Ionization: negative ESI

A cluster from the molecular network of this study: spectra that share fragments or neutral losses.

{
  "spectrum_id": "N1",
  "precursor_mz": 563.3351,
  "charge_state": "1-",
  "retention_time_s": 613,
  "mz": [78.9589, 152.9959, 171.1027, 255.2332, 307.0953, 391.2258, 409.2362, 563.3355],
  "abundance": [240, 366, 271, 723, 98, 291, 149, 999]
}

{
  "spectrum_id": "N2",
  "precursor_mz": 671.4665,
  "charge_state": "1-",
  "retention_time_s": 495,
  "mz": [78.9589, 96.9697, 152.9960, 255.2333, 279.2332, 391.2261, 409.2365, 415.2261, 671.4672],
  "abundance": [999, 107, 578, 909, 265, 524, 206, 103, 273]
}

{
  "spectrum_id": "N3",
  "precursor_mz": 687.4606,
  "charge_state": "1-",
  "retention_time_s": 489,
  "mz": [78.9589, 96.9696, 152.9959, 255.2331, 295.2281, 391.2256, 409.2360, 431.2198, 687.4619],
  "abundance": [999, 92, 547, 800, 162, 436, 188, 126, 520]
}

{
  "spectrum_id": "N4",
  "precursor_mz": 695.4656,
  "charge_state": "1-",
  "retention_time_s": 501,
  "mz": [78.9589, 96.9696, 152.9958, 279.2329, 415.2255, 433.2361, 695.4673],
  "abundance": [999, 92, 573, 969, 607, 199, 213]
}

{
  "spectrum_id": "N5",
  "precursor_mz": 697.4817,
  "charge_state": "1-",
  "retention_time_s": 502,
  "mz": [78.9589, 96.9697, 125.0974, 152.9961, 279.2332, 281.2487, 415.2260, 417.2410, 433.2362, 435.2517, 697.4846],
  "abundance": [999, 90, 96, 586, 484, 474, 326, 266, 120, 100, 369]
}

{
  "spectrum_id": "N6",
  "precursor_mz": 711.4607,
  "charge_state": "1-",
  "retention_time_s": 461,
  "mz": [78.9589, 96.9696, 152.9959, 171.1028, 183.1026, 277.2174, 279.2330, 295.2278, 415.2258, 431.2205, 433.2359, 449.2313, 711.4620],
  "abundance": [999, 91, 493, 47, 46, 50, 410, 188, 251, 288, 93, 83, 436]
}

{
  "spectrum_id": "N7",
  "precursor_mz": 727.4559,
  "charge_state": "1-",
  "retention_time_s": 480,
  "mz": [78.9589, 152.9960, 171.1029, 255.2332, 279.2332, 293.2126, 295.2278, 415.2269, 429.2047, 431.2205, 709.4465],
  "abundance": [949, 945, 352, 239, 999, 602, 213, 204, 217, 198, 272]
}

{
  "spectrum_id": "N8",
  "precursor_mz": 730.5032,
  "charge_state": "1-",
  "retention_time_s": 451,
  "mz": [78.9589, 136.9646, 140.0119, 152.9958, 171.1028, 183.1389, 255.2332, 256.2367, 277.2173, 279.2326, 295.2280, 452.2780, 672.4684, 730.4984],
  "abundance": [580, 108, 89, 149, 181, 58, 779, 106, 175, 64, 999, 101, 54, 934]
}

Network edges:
N6 = N5 +O -H2 (13.9790)
N6 = N3 +C2 (24.0001)
N7 = N6 +O (15.9952)
N3 = N2 +O (15.9941)
N3 = N1 +C9H16 (124.1254)
N8 = N3 +C2H5N (43.0426)
N4 = N2 +C2 (23.9991)

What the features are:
N5: phosphatidic acid; PA 18:1_18:2; C39H71O8P; [M-H]-.
N6: The ion is C39H68O9P-. Class: Glycerophospholipids.
N3: Lipid PA 34:2;O (C37H69O9P, [M-H]-); chains and positions are not fixed.
N7: Likely formula C39H69O10P ([M-H]-, ion C39H68O10P-). Class: Glycerophospholipids.
N2: Fragments are those of a phosphatidic acid. Mass fits PA 16:0_18:2, C37H69O8P, as [M-H]-.
N1: The ion is C28H52O9P-.
N8: C39H74NO9P, [M-H]-: PE 34:2;O or an isomer (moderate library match).
N4: Head-group and chain ions give phosphatidic acid: PA 18:2_18:2, C39H69O8P, [M-H]-. Double-bond positions are not determined.
